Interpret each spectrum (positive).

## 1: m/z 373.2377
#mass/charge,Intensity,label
81.0701,13,C6H9+
93.0700,14,C7H9+
95.0492,100,C6H7O+
95.0856,10,C7H11+
105.0700,17,C8H9+
107.0856,10,C8H11+
109.1013,9,C8H13+
119.0856,15,C9H11+
131.0856,12,C10H11+
143.0857,16,C11H11+
145.1012,15,
155.0856,14,C12H11+
157.1014,14,C12H13+
159.1170,12,C12H15+
169.1013,17,C13H13+
171.1170,14,C13H15+
181.1012,10,C14H13+
183.1170,20,C14H15+
185.1326,11,C14H17+
195.1170,10,C15H15+
197.1325,23,C15H17+
207.1171,9,
211.1481,10,C16H19+
213.1277,9,C15H17O+
225.1278,12,C16H17O+
253.1953,15,C19H25+
281.1902,17,C20H25O+
313.2162,29,C21H29O2+
Call: The ion is C23H33O4+. tR 625 s.

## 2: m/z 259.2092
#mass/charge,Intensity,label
77.0058,6,C2H5OS+
81.0701,4,C6H9+
83.0857,16,C6H11+
85.1013,5,C6H13+
87.0264,2,C4H7S+
91.0213,4,C3H7OS+
95.0856,4,C7H11+
97.1013,11,C7H13+
101.0421,3,C5H9S+
105.0370,5,C4H9OS+
109.1013,2,C8H13+
111.1169,4,C8H15+
115.0577,4,C6H11S+
119.0526,5,C5H11OS+
123.1168,2,C9H15+
125.1326,1,C9H17+
129.0734,2,C7H13S+
133.0682,7,C6H13OS+
137.1326,1,C10H17+
143.0888,1,C8H15S+
147.0839,3,C7H15OS+
157.1028,1,
161.0995,2,C8H17OS+
175.1150,1,C9H19OS+
185.1336,1,
189.1308,1,C10H21OS+
199.1483,2,
259.2094,100,C15H31OS+ precursor
Call: C15H31OS+; most likely C15H30OS as [M+H]+. No structure assigned. tR 626 s.

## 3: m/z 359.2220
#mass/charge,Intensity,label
81.0701,74,C6H9+
91.0542,36,C7H7+
93.0700,43,C7H9+
95.0856,62,C7H11+
105.0700,89,C8H9+
107.0857,44,C8H11+
109.1013,73,C8H13+
119.0856,57,C9H11+
121.1014,39,C9H13+
131.0857,49,C10H11+
133.1013,48,C10H13+
143.0858,44,C11H11+
145.1015,65,
147.1171,30,C11H15+
157.1014,50,C12H13+
159.1170,38,C12H15+
171.1172,36,C13H15+
177.0911,31,C11H13O2+
183.1169,31,C14H15+
185.1325,34,C14H17+
197.1327,45,C15H17+
225.1282,34,C16H17O+
243.1384,69,C16H19O2+
253.1953,31,C19H25+
281.1902,49,C20H25O+
299.2009,100,C20H27O2+
327.1953,30,C21H27O3+
359.2207,51,C22H31O4+ precursor
Call: The ion is C22H31O4+. tR 639 s.

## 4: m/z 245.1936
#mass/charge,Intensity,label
77.0058,7,C2H5OS+
81.0701,5,C6H9+
83.0857,13,C6H11+
85.1013,2,C6H13+
87.0264,6,C4H7S+
91.0213,2,C3H7OS+
95.0856,5,C7H11+
97.1013,11,C7H13+
101.0420,4,C5H9S+
105.0370,2,C4H9OS+
109.1013,3,C8H13+
111.1169,4,C8H15+
115.0577,4,C6H11S+
119.0526,2,C5H11OS+
123.1169,2,C9H15+
125.1326,1,C9H17+
129.0734,3,C7H13S+
133.0683,2,C6H13OS+
137.1326,1,C10H17+
143.0890,2,C8H15S+
147.0839,2,C7H15OS+
157.1031,1,
161.0996,3,C8H17OS+
171.1189,1,
175.1152,1,C9H19OS+
189.1305,1,C10H21OS+
227.1827,1,C14H27S+
245.1936,100,C14H29OS+ precursor
Call: C14H29OS+; most likely C14H28OS as [M+H]+. No structure assigned. tR 621 s.

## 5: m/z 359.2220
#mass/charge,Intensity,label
81.0701,61,C6H9+
91.0543,51,C7H7+
93.0700,37,C7H9+
95.0856,47,C7H11+
105.0700,100,C8H9+
107.0856,35,C8H11+
109.1012,73,C8H13+
119.0856,59,C9H11+
121.1012,28,C9H13+
131.0856,45,C10H11+
133.1013,49,C10H13+
143.0857,38,C11H11+
145.1013,87,
147.1169,24,C11H15+
157.1014,52,C12H13+
159.1170,26,C12H15+
171.1170,30,C13H15+
177.0912,40,C11H13O2+
185.1325,24,C14H17+
187.0755,23,C12H11O2+
197.1326,38,C15H17+
199.1482,23,
201.0911,24,C13H13O2+
225.1277,23,C16H17O+
231.1383,32,C15H19O2+
243.1382,90,
257.1538,39,
299.2007,80,
Call: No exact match. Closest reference: 9-hydroxy-1,4a-dimethyl-7-propan-2-yl-2,3,4,9,10,10a-hexahydrophenanthrene-1-carboxylic acid, CC(C)c1ccc2c(c1)C(O)CC1C(C)(C(=O)O)CCCC21C ([M+H]+ 317.2111), shifted by +42.0106 (+C2H2O). Likely C22H30O4, observed as [M+H]+. Treat the relationship as a lead only. tR 630 s.

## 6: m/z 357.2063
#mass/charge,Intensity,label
81.0701,27,C6H9+
93.0700,36,C7H9+
95.0856,27,C7H11+
105.0700,42,C8H9+
107.0856,25,C8H11+
119.0856,37,C9H11+
121.1012,100,C9H13+
129.0699,20,C10H9+
131.0856,35,C10H11+
143.0856,30,C11H11+
145.1013,28,
155.0856,35,C12H11+
157.1013,34,C12H13+
159.1170,37,C12H15+
169.1013,31,C13H13+
181.1013,22,C14H13+
183.1169,36,C14H15+
195.1169,67,C15H15+
197.1326,34,C15H17+
209.1326,52,C16H17+
211.1481,23,C16H19+
223.1121,27,C16H15O+
229.1226,23,C15H17O2+
241.1224,43,C16H17O2+
251.1796,71,C19H23+
255.1381,24,C17H19O2+
279.1744,42,C20H23O+
297.1851,71,C20H25O2+
Call: The ion is C22H29O4+. tR 621 s.

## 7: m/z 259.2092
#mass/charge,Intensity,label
77.0058,8,C2H5OS+
81.0701,3,C6H9+
83.0857,12,C6H11+
85.1013,4,C6H13+
87.0264,3,C4H7S+
91.0213,4,C3H7OS+
95.0856,3,C7H11+
97.1013,10,C7H13+
101.0421,2,C5H9S+
105.0370,4,C4H9OS+
109.1013,2,C8H13+
111.1169,4,C8H15+
115.0577,2,C6H11S+
119.0526,3,C5H11OS+
123.1169,1,C9H15+
125.1326,1,C9H17+
129.0734,2,C7H13S+
133.0683,4,C6H13OS+
143.0889,1,C8H15S+
147.0839,3,C7H15OS+
157.1043,1,C9H17S+
161.0996,3,C8H17OS+
171.1199,1,C10H19S+
175.1152,1,C9H19OS+
185.1335,1,
189.1308,1,C10H21OS+
203.1464,1,C11H23OS+
259.2093,100,C15H31OS+ precursor
Call: C15H31OS+; most likely C15H30OS as [M+H]+. No structure assigned. tR 631 s.

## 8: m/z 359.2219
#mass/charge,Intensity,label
81.0701,55,C6H9+
91.0543,48,C7H7+
93.0700,33,C7H9+
95.0856,43,C7H11+
105.0700,100,C8H9+
107.0856,33,C8H11+
109.1013,66,C8H13+
119.0856,52,C9H11+
121.1012,24,C9H13+
131.0857,41,C10H11+
133.1013,45,C10H13+
143.0857,36,C11H11+
145.1013,82,
147.1169,24,C11H15+
157.1014,44,C12H13+
159.1169,21,C12H15+
171.1170,28,C13H15+
177.0912,42,C11H13O2+
187.0755,20,C12H11O2+
191.1068,24,C12H15O2+
197.1326,38,C15H17+
199.1482,21,C15H19+
201.0910,21,C13H13O2+
225.1278,21,C16H17O+
231.1382,32,C15H19O2+
243.1382,88,C16H19O2+
257.1538,39,C17H21O2+
299.2007,80,C20H27O2+
Call: The ion is C22H31O4+. tR 617 s.

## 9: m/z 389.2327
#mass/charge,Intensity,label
81.0702,85,C6H9+
83.0858,35,C6H11+
91.0543,38,C7H7+
93.0700,67,C7H9+
95.0856,93,C7H11+
97.0649,79,C6H9O+
97.1013,34,C7H13+
105.0700,67,C8H9+
107.0856,63,C8H11+
109.1013,100,C8H13+
119.0856,65,C9H11+
121.1013,71,C9H13+
123.1169,39,C9H15+
131.0857,56,C10H11+
133.1013,55,C10H13+
143.0858,41,C11H11+
145.1013,64,
147.1170,40,C11H15+
157.1014,50,C12H13+
159.1170,42,C12H15+
171.1172,36,C13H15+
184.1338,36,
185.1327,37,C14H17+
242.2118,41,
243.1384,53,C16H19O2+
297.1849,40,C20H25O2+
299.2010,40,C20H27O2+
311.2011,35,C21H27O2+
Call: The ion is C23H33O5+. tR 623 s.

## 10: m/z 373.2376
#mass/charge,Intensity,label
81.0701,23,C6H9+
91.0577,79,
93.0699,23,C7H9+
95.0492,100,C6H7O+
99.0805,29,C6H11O+
105.0699,28,C8H9+
107.0856,18,C8H11+
119.0856,27,C9H11+
131.0856,22,C10H11+
143.0856,28,C11H11+
145.1013,25,
155.0855,23,C12H11+
157.1014,25,C12H13+
159.1170,20,C12H15+
169.1013,25,C13H13+
171.1169,22,C13H15+
183.1169,31,C14H15+
185.1326,20,C14H17+
197.1325,45,C15H17+
211.1481,19,C16H19+
213.1277,22,C15H17O+
225.1276,28,C16H17O+
253.1953,31,C19H25+
281.1901,47,C20H25O+
287.0074,53,
313.2162,44,C21H29O2+
357.0684,43,
373.2366,21,C23H33O4+ precursor
Call: The ion is C23H33O4+. tR 634 s.

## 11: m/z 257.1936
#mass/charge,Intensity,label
77.0059,7,C2H5OS+
79.0545,1,C6H7+
81.0701,10,C6H9+
83.0857,6,C6H11+
87.0265,1,C4H7S+
91.0213,2,C3H7OS+
93.0700,1,C7H9+
95.0856,14,C7H11+
97.1013,6,C7H13+
105.0370,2,C4H9OS+
107.0856,1,C8H11+
109.1013,10,C8H13+
111.1169,5,C8H15+
119.0527,2,C5H11OS+
121.1013,1,C9H13+
123.1169,7,C9H15+
125.1326,2,C9H17+
133.0683,2,C6H13OS+
135.1168,1,C10H15+
137.1326,4,C10H17+
147.0839,3,C7H15OS+
151.1483,3,C11H19+
157.1222,1,
161.0996,2,C8H17OS+
183.1170,1,
197.1327,1,
207.2110,4,C15H27+
257.1934,100,C15H29OS+ precursor
Call: The ion is C15H29OS+. tR 626 s.

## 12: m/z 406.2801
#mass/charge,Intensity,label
111.0077,4,C5H3O3+
129.0183,100,C5H5O4+
139.0027,3,
157.0132,7,C6H5O5+
185.0810,79,C9H13O4+
223.0639,4,
225.0436,3,
259.1543,27,C13H23O5+
299.0624,3,
Call: C20H40NO7+; most likely C20H36O7 as [M+NH4]+. No structure assigned. Class: Carboxylic acids and derivatives. tR 636 s.
Structure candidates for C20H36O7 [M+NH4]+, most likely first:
CCCCCCOC(=O)C(O)(CC(=O)OCCCC)CC(=O)OCCCC: 0.28
CCCCCCOC(=O)CC(O)(CC(=O)OCCCC)C(=O)OCCCC (in silico): 0.15
tributyl 2-ethoxypropane-1,2,3-tricarboxylate, CCCCOC(=O)CC(CC(=O)OCCCC)(OCC)C(=O)OCCCC: 0.04
other: 0.53

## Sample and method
Source given for the study: environmental samples
MS platform: Q Exactive
Study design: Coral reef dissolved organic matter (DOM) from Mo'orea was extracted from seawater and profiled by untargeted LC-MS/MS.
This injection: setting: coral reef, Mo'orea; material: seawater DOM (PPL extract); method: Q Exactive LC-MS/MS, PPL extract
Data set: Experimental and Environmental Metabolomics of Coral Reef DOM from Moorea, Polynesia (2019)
